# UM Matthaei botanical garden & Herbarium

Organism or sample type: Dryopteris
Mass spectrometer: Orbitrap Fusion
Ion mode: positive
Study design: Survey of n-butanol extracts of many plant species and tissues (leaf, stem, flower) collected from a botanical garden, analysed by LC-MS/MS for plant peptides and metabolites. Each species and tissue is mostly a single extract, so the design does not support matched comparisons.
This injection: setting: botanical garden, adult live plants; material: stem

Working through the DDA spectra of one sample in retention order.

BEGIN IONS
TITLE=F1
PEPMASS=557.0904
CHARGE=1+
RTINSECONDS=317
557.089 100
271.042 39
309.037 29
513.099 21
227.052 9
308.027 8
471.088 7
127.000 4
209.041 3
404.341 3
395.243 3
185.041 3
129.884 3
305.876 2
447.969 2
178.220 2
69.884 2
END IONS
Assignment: Ion C24H22NaO14+, likely [M+Na]+ of C24H22O14; structure open. Likely class: Flavonoids.
Peaks: m/z 127.000 C3H4NaO4+; m/z 227.052 C8H12NaO6+; m/z 271.042 C9H12NaO8+; m/z 309.037 C15H10NaO6+; m/z 471.088 C21H20NaO11+ (loss of C3H2O3); m/z 513.099 C23H22NaO12+ (loss of CO2); m/z 557.089 C24H22NaO14+ precursor
Ranked candidates for C24H22O14 [M+Na]+: UNII-Y21Y84KXUM, O=C(O)CC(=O)OCC1OC(Oc2c(-c3ccc(O)cc3)oc3cc(O)cc(O)c3c2=O)C(O)C(O)C1O (0.49); O=C(O)CC(=O)OC1C(O)C(CO)OC(Oc2c(-c3ccc(O)cc3)oc3cc(O)cc(O)c3c2=O)C1O (0.13); O=C(O)CC(=O)OC1C(CO)OC(Oc2c(-c3ccc(O)cc3)oc3cc(O)cc(O)c3c2=O)C(O)C1O (0.11); something else (0.27)

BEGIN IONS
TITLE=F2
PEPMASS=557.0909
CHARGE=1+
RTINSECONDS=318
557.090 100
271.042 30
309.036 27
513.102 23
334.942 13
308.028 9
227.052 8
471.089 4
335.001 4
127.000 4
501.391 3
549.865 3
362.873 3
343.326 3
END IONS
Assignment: Ion C24H22NaO14+, likely [M+Na]+ of C24H22O14; structure open. Likely class: Flavonoids.
Peaks: m/z 127.000 C3H4NaO4+; m/z 227.052 C8H12NaO6+; m/z 271.042 C9H12NaO8+; m/z 308.028 C15H9NaO6+•; m/z 309.036 C15H10NaO6+; m/z 335.001 C12H8NaO10+; m/z 471.089 C21H20NaO11+ (loss of C3H2O3); m/z 513.102 C23H22NaO12+ (loss of CO2); m/z 557.090 C24H22NaO14+ precursor
Ranked candidates for C24H22O14 [M+Na]+: UNII-Y21Y84KXUM, O=C(O)CC(=O)OCC1OC(Oc2c(-c3ccc(O)cc3)oc3cc(O)cc(O)c3c2=O)C(O)C(O)C1O (0.49); O=C(O)CC(=O)OC1C(O)C(CO)OC(Oc2c(-c3ccc(O)cc3)oc3cc(O)cc(O)c3c2=O)C1O (0.13); O=C(O)CC(=O)OC1C(CO)OC(Oc2c(-c3ccc(O)cc3)oc3cc(O)cc(O)c3c2=O)C(O)C1O (0.11); something else (0.27)

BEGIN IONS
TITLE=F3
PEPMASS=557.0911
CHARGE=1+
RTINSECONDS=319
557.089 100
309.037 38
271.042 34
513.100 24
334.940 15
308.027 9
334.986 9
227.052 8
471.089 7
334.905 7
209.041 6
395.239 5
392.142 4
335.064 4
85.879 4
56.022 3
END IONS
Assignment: Ion C24H22NaO14+, likely [M+Na]+ of C24H22O14; structure open. Likely class: Flavonoids.
Peaks: m/z 209.041 C8H10NaO5+; m/z 227.052 C8H12NaO6+; m/z 271.042 C9H12NaO8+; m/z 309.037 C15H10NaO6+; m/z 334.986 C8H8NaO13+; m/z 471.089 C21H20NaO11+ (loss of C3H2O3); m/z 513.100 C23H22NaO12+ (loss of CO2); m/z 557.089 C24H22NaO14+ precursor
Ranked candidates for C24H22O14 [M+Na]+: UNII-Y21Y84KXUM, O=C(O)CC(=O)OCC1OC(Oc2c(-c3ccc(O)cc3)oc3cc(O)cc(O)c3c2=O)C(O)C(O)C1O (0.49); O=C(O)CC(=O)OC1C(O)C(CO)OC(Oc2c(-c3ccc(O)cc3)oc3cc(O)cc(O)c3c2=O)C1O (0.13); O=C(O)CC(=O)OC1C(CO)OC(Oc2c(-c3ccc(O)cc3)oc3cc(O)cc(O)c3c2=O)C(O)C1O (0.11); something else (0.27)

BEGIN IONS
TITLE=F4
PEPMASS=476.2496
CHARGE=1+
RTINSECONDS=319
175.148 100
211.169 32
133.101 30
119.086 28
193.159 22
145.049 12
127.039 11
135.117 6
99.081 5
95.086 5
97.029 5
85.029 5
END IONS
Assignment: Ion C22H38NO10+, likely [M+NH4]+ of C22H34O10; structure open.
Peaks: m/z 85.029 C4H5O2+; m/z 95.086 C7H11+; m/z 97.029 C5H5O2+; m/z 99.081 C6H11O+; m/z 119.086 C9H11+; m/z 127.039 C6H7O3+; m/z 133.101 C10H13+; m/z 135.117 C10H15+; m/z 145.049 C6H9O4+; m/z 175.148 C13H19+; m/z 193.159 C13H21O+; m/z 211.169 C13H23O2+
Ranked candidates for C22H34O10 [M+NH4]+: CC1=CC(=O)CC(C)(C)C1CCC(C)OC1OC(COC(=O)CC(=O)O)C(O)C(O)C1O (0.38); CC(=O)CCC1=C(C)CC(OC2OC(COC(=O)CC(=O)O)C(O)C(O)C2O)CC1(C)C (in silico) (0.04); something else (0.58)

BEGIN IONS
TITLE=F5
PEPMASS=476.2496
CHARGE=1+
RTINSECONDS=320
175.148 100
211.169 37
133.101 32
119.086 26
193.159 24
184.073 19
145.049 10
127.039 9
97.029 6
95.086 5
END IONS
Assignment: Ion C22H38NO10+, likely [M+NH4]+ of C22H34O10; structure open.
Peaks: m/z 95.086 C7H11+; m/z 97.029 C5H5O2+; m/z 119.086 C9H11+; m/z 127.039 C6H7O3+; m/z 133.101 C10H13+; m/z 145.049 C6H9O4+; m/z 175.148 C13H19+; m/z 184.073 C9H12O4+•; m/z 193.159 C13H21O+; m/z 211.169 C13H23O2+
Ranked candidates for C22H34O10 [M+NH4]+: CC1=CC(=O)CC(C)(C)C1CCC(C)OC1OC(COC(=O)CC(=O)O)C(O)C(O)C1O (0.38); CC(=O)CCC1=C(C)CC(OC2OC(COC(=O)CC(=O)O)C(O)C(O)C2O)CC1(C)C (in silico) (0.04); something else (0.58)

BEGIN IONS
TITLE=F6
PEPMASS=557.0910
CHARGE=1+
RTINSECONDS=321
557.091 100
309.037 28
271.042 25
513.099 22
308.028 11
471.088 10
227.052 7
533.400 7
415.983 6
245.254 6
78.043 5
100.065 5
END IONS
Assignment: Ion C24H22NaO14+, likely [M+Na]+ of C24H22O14; structure open. Likely class: Flavonoids.
Peaks: m/z 227.052 C8H12NaO6+; m/z 271.042 C9H12NaO8+; m/z 308.028 C15H9NaO6+•; m/z 309.037 C15H10NaO6+; m/z 471.088 C21H20NaO11+ (loss of C3H2O3); m/z 513.099 C23H22NaO12+ (loss of CO2); m/z 557.091 C24H22NaO14+ precursor
Ranked candidates for C24H22O14 [M+Na]+: UNII-Y21Y84KXUM, O=C(O)CC(=O)OCC1OC(Oc2c(-c3ccc(O)cc3)oc3cc(O)cc(O)c3c2=O)C(O)C(O)C1O (0.49); O=C(O)CC(=O)OC1C(O)C(CO)OC(Oc2c(-c3ccc(O)cc3)oc3cc(O)cc(O)c3c2=O)C1O (0.13); O=C(O)CC(=O)OC1C(CO)OC(Oc2c(-c3ccc(O)cc3)oc3cc(O)cc(O)c3c2=O)C(O)C1O (0.11); something else (0.27)

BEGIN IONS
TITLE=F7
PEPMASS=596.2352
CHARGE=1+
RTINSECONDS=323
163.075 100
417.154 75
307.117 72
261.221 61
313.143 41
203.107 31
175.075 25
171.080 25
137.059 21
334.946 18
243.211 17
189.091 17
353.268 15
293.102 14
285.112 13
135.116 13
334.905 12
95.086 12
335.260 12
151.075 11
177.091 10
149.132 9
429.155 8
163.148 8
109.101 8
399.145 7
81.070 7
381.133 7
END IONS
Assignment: Ion C28H38NO13+, likely [M+NH4]+ of C28H34O13; structure open.
Peaks: m/z 81.070 C6H9+; m/z 95.086 C7H11+; m/z 109.101 C8H13+; m/z 135.116 C10H15+; m/z 137.059 C8H9O2+; m/z 149.132 C11H17+; m/z 151.075 C9H11O2+; m/z 163.075 C10H11O2+; m/z 163.148 C12H19+; m/z 171.080 C12H11O+; m/z 175.075 C11H11O2+; m/z 177.091 C11H13O2+; m/z 189.091 C12H13O2+; m/z 203.107 C13H15O2+; m/z 243.211 C18H27+; m/z 261.221 C18H29O+; m/z 285.112 C17H17O4+; m/z 293.102 C15H17O6+; m/z 307.117 C16H19O6+; m/z 313.143 C19H21O4+; m/z 399.145 C22H23O7+; m/z 417.154 C22H25O8+; m/z 429.155 C23H25O8+

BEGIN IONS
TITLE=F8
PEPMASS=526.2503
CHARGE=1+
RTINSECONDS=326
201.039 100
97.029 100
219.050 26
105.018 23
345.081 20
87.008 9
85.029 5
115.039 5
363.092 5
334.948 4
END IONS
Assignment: Ion C22H40NO13+, likely [M+NH4]+ of C22H36O13; structure open.
Peaks: m/z 85.029 C4H5O2+; m/z 87.008 C3H3O3+; m/z 97.029 C5H5O2+; m/z 105.018 C3H5O4+; m/z 115.039 C5H7O3+; m/z 201.039 C8H9O6+; m/z 219.050 C8H11O7+

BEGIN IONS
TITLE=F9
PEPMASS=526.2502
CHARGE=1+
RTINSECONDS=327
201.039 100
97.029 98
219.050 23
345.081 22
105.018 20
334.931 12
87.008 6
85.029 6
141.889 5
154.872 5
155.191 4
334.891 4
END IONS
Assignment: Ion C22H40NO13+, likely [M+NH4]+ of C22H36O13; structure open.
Peaks: m/z 85.029 C4H5O2+; m/z 87.008 C3H3O3+; m/z 97.029 C5H5O2+; m/z 105.018 C3H5O4+; m/z 201.039 C8H9O6+; m/z 219.050 C8H11O7+

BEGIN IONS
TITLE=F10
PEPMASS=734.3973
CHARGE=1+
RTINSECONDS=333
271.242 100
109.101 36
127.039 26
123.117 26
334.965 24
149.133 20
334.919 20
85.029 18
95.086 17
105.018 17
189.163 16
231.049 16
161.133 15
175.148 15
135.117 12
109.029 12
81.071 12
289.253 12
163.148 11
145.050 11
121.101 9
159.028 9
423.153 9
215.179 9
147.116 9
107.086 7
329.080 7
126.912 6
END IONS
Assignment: Ion C35H60NO15+, likely [M+NH4]+ of C35H56O15; structure open.
Peaks: m/z 81.071 C6H9+; m/z 85.029 C4H5O2+; m/z 95.086 C7H11+; m/z 105.018 C3H5O4+; m/z 107.086 C8H11+; m/z 109.029 C6H5O2+; m/z 109.101 C8H13+; m/z 121.101 C9H13+; m/z 123.117 C9H15+; m/z 127.039 C6H7O3+; m/z 135.117 C10H15+; m/z 145.050 C6H9O4+; m/z 147.116 C11H15+; m/z 149.133 C11H17+; m/z 161.133 C12H17+; m/z 163.148 C12H19+; m/z 175.148 C13H19+; m/z 189.163 C14H21+; m/z 215.179 C16H23+; m/z 231.049 C9H11O7+; m/z 271.242 C20H31+; m/z 289.253 C20H33O+; m/z 329.080 C21H13O4+

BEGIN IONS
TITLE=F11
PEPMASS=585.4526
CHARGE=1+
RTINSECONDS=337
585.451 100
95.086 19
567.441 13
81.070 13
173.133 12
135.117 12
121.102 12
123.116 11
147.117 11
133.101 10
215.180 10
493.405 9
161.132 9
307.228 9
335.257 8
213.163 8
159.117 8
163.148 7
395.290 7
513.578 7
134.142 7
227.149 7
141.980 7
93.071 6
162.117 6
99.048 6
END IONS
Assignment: The ion is C37H61O5+.
Peaks: m/z 81.070 C6H9+; m/z 93.071 C7H9+; m/z 95.086 C7H11+; m/z 121.102 C9H13+; m/z 123.116 C9H15+; m/z 133.101 C10H13+; m/z 135.117 C10H15+; m/z 147.117 C11H15+; m/z 159.117 C12H15+; m/z 163.148 C12H19+; m/z 173.133 C13H17+; m/z 213.163 C16H21+; m/z 215.180 C16H23+; m/z 307.228 C19H31O3+; m/z 335.257 C21H35O3+; m/z 493.405 C34H53O2+ (loss of C3H8O3); m/z 567.441 C37H59O4+ (loss of H2O); m/z 585.451 C37H61O5+ precursor

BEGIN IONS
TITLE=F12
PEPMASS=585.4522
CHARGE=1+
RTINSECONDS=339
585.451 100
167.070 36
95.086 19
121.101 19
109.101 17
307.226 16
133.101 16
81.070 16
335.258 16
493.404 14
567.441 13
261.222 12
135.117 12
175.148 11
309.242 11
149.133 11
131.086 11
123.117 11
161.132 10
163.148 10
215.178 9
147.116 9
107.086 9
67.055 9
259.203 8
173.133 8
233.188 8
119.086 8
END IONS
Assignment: The ion is C37H61O5+. Likely class: Glycerolipids.
Peaks: m/z 67.055 C5H7+; m/z 81.070 C6H9+; m/z 95.086 C7H11+; m/z 107.086 C8H11+; m/z 109.101 C8H13+; m/z 119.086 C9H11+; m/z 121.101 C9H13+; m/z 123.117 C9H15+; m/z 131.086 C10H11+; m/z 133.101 C10H13+; m/z 135.117 C10H15+; m/z 147.116 C11H15+; m/z 149.133 C11H17+; m/z 161.132 C12H17+; m/z 163.148 C12H19+; m/z 167.070 C9H11O3+; m/z 173.133 C13H17+; m/z 175.148 C13H19+; m/z 261.222 C18H29O+; m/z 307.226 C19H31O3+; m/z 309.242 C19H33O3+; m/z 335.258 C21H35O3+; m/z 493.404 C34H53O2+ (loss of C3H8O3); m/z 567.441 C37H59O4+ (loss of H2O); m/z 585.451 C37H61O5+ precursor

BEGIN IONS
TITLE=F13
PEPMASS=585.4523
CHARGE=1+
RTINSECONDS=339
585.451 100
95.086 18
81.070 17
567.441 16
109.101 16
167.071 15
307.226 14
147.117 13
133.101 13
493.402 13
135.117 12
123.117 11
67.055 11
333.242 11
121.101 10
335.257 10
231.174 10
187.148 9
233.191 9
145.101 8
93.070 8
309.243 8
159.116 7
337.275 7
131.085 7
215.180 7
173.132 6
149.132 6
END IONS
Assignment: The ion is C37H61O5+.
Peaks: m/z 67.055 C5H7+; m/z 81.070 C6H9+; m/z 93.070 C7H9+; m/z 95.086 C7H11+; m/z 109.101 C8H13+; m/z 121.101 C9H13+; m/z 123.117 C9H15+; m/z 131.085 C10H11+; m/z 133.101 C10H13+; m/z 135.117 C10H15+; m/z 145.101 C11H13+; m/z 147.117 C11H15+; m/z 149.132 C11H17+; m/z 159.116 C12H15+; m/z 167.071 C9H11O3+; m/z 173.132 C13H17+; m/z 187.148 C14H19+; m/z 215.180 C16H23+; m/z 231.174 C16H23O+; m/z 233.191 C16H25O+; m/z 307.226 C19H31O3+; m/z 309.243 C19H33O3+; m/z 333.242 C21H33O3+; m/z 335.257 C21H35O3+; m/z 337.275 C21H37O3+; m/z 493.402 C34H53O2+ (loss of C3H8O3); m/z 567.441 C37H59O4+ (loss of H2O); m/z 585.451 C37H61O5+ precursor

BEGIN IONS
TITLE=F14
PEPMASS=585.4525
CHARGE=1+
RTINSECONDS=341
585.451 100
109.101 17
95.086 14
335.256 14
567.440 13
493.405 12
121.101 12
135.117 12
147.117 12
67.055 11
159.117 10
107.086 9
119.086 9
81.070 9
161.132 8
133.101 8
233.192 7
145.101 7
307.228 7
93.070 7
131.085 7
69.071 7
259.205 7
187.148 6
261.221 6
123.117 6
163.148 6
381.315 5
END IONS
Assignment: Ion formula probably C37H61O5+.
Peaks: m/z 67.055 C5H7+; m/z 69.071 C5H9+; m/z 81.070 C6H9+; m/z 93.070 C7H9+; m/z 95.086 C7H11+; m/z 107.086 C8H11+; m/z 109.101 C8H13+; m/z 119.086 C9H11+; m/z 121.101 C9H13+; m/z 123.117 C9H15+; m/z 131.085 C10H11+; m/z 133.101 C10H13+; m/z 135.117 C10H15+; m/z 145.101 C11H13+; m/z 147.117 C11H15+; m/z 159.117 C12H15+; m/z 161.132 C12H17+; m/z 163.148 C12H19+; m/z 187.148 C14H19+; m/z 259.205 C18H27O+; m/z 261.221 C18H29O+; m/z 307.228 C19H31O3+; m/z 381.315 C27H41O+; m/z 493.405 C34H53O2+ (loss of C3H8O3); m/z 567.440 C37H59O4+ (loss of H2O); m/z 585.451 C37H61O5+ precursor

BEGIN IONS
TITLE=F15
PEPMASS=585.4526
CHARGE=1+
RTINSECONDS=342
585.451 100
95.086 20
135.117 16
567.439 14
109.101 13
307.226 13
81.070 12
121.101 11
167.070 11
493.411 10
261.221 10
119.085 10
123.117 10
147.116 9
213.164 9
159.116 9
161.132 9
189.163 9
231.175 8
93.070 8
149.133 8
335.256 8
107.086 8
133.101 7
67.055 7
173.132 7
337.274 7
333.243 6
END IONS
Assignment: The ion is C37H61O5+.
Peaks: m/z 67.055 C5H7+; m/z 81.070 C6H9+; m/z 93.070 C7H9+; m/z 95.086 C7H11+; m/z 107.086 C8H11+; m/z 109.101 C8H13+; m/z 119.085 C9H11+; m/z 121.101 C9H13+; m/z 123.117 C9H15+; m/z 133.101 C10H13+; m/z 135.117 C10H15+; m/z 147.116 C11H15+; m/z 149.133 C11H17+; m/z 159.116 C12H15+; m/z 161.132 C12H17+; m/z 167.070 C9H11O3+; m/z 173.132 C13H17+; m/z 189.163 C14H21+; m/z 213.164 C16H21+; m/z 231.175 C16H23O+; m/z 261.221 C18H29O+; m/z 307.226 C19H31O3+; m/z 333.243 C21H33O3+; m/z 337.274 C21H37O3+; m/z 567.439 C37H59O4+ (loss of H2O); m/z 585.451 C37H61O5+ precursor

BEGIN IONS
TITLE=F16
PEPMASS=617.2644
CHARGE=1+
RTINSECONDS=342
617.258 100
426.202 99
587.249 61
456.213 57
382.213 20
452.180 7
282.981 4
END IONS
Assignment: Unknown.

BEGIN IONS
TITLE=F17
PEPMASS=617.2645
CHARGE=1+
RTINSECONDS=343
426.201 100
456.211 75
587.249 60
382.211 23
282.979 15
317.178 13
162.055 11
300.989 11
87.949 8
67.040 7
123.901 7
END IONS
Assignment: No confident match or formula.

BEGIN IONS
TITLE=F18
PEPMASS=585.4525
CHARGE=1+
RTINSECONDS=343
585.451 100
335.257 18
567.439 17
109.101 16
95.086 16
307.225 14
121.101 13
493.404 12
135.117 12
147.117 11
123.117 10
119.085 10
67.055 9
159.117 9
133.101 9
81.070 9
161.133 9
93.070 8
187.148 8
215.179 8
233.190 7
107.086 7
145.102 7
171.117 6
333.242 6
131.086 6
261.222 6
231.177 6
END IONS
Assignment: The ion is C37H61O5+. Likely class: Glycerolipids.
Peaks: m/z 67.055 C5H7+; m/z 81.070 C6H9+; m/z 93.070 C7H9+; m/z 95.086 C7H11+; m/z 107.086 C8H11+; m/z 109.101 C8H13+; m/z 119.085 C9H11+; m/z 121.101 C9H13+; m/z 123.117 C9H15+; m/z 131.086 C10H11+; m/z 133.101 C10H13+; m/z 135.117 C10H15+; m/z 145.102 C11H13+; m/z 147.117 C11H15+; m/z 159.117 C12H15+; m/z 161.133 C12H17+; m/z 171.117 C13H15+; m/z 187.148 C14H19+; m/z 215.179 C16H23+; m/z 233.190 C16H25O+; m/z 261.222 C18H29O+; m/z 333.242 C21H33O3+; m/z 335.257 C21H35O3+; m/z 493.404 C34H53O2+ (loss of C3H8O3); m/z 567.439 C37H59O4+ (loss of H2O); m/z 585.451 C37H61O5+ precursor

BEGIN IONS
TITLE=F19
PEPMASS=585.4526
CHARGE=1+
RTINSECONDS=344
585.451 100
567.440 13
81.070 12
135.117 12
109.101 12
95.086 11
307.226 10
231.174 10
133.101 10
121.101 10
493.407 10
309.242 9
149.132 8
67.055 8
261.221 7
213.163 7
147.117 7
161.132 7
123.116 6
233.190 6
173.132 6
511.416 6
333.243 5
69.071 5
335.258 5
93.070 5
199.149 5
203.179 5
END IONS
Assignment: The ion is C37H61O5+.
Peaks: m/z 67.055 C5H7+; m/z 69.071 C5H9+; m/z 81.070 C6H9+; m/z 93.070 C7H9+; m/z 95.086 C7H11+; m/z 109.101 C8H13+; m/z 121.101 C9H13+; m/z 123.116 C9H15+; m/z 133.101 C10H13+; m/z 135.117 C10H15+; m/z 147.117 C11H15+; m/z 149.132 C11H17+; m/z 161.132 C12H17+; m/z 173.132 C13H17+; m/z 199.149 C15H19+; m/z 203.179 C15H23+; m/z 231.174 C16H23O+; m/z 233.190 C16H25O+; m/z 261.221 C18H29O+; m/z 307.226 C19H31O3+; m/z 309.242 C19H33O3+; m/z 333.243 C21H33O3+; m/z 335.258 C21H35O3+; m/z 511.416 C34H55O3+ (loss of C3H6O2); m/z 567.440 C37H59O4+ (loss of H2O); m/z 585.451 C37H61O5+ precursor

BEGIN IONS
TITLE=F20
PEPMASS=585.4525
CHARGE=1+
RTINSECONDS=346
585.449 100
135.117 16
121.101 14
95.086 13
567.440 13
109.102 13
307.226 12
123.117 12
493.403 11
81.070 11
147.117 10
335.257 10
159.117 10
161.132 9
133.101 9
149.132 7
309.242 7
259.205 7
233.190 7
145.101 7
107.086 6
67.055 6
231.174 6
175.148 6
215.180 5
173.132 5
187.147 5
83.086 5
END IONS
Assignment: The ion is C37H61O5+.
Peaks: m/z 67.055 C5H7+; m/z 81.070 C6H9+; m/z 83.086 C6H11+; m/z 95.086 C7H11+; m/z 107.086 C8H11+; m/z 109.102 C8H13+; m/z 121.101 C9H13+; m/z 123.117 C9H15+; m/z 133.101 C10H13+; m/z 135.117 C10H15+; m/z 145.101 C11H13+; m/z 147.117 C11H15+; m/z 149.132 C11H17+; m/z 159.117 C12H15+; m/z 161.132 C12H17+; m/z 173.132 C13H17+; m/z 175.148 C13H19+; m/z 187.147 C14H19+; m/z 215.180 C16H23+; m/z 231.174 C16H23O+; m/z 233.190 C16H25O+; m/z 259.205 C18H27O+; m/z 307.226 C19H31O3+; m/z 309.242 C19H33O3+; m/z 335.257 C21H35O3+; m/z 493.403 C34H53O2+ (loss of C3H8O3); m/z 567.440 C37H59O4+ (loss of H2O); m/z 585.449 C37H61O5+ precursor

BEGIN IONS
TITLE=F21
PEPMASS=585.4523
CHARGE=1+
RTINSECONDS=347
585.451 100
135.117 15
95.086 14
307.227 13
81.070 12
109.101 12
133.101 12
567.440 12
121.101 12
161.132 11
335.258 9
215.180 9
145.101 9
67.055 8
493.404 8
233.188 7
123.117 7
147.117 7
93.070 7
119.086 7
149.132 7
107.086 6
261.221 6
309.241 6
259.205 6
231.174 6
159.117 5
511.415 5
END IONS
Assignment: The ion is C37H61O5+.
Peaks: m/z 67.055 C5H7+; m/z 81.070 C6H9+; m/z 93.070 C7H9+; m/z 95.086 C7H11+; m/z 107.086 C8H11+; m/z 109.101 C8H13+; m/z 119.086 C9H11+; m/z 121.101 C9H13+; m/z 123.117 C9H15+; m/z 133.101 C10H13+; m/z 135.117 C10H15+; m/z 145.101 C11H13+; m/z 147.117 C11H15+; m/z 149.132 C11H17+; m/z 159.117 C12H15+; m/z 161.132 C12H17+; m/z 215.180 C16H23+; m/z 231.174 C16H23O+; m/z 259.205 C18H27O+; m/z 261.221 C18H29O+; m/z 307.227 C19H31O3+; m/z 335.258 C21H35O3+; m/z 493.404 C34H53O2+ (loss of C3H8O3); m/z 511.415 C34H55O3+ (loss of C3H6O2); m/z 567.440 C37H59O4+ (loss of H2O); m/z 585.451 C37H61O5+ precursor

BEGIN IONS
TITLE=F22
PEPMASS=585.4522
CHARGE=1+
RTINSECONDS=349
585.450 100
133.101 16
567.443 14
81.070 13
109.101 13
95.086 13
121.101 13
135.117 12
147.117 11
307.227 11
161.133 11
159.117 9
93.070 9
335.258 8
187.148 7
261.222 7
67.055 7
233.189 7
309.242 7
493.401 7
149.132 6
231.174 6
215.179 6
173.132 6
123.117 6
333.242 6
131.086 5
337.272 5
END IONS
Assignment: The ion is C37H61O5+.
Peaks: m/z 67.055 C5H7+; m/z 81.070 C6H9+; m/z 93.070 C7H9+; m/z 95.086 C7H11+; m/z 109.101 C8H13+; m/z 121.101 C9H13+; m/z 123.117 C9H15+; m/z 131.086 C10H11+; m/z 133.101 C10H13+; m/z 135.117 C10H15+; m/z 147.117 C11H15+; m/z 149.132 C11H17+; m/z 159.117 C12H15+; m/z 161.133 C12H17+; m/z 173.132 C13H17+; m/z 187.148 C14H19+; m/z 215.179 C16H23+; m/z 231.174 C16H23O+; m/z 261.222 C18H29O+; m/z 307.227 C19H31O3+; m/z 309.242 C19H33O3+; m/z 333.242 C21H33O3+; m/z 335.258 C21H35O3+; m/z 337.272 C21H37O3+; m/z 567.443 C37H59O4+ (loss of H2O); m/z 585.450 C37H61O5+ precursor
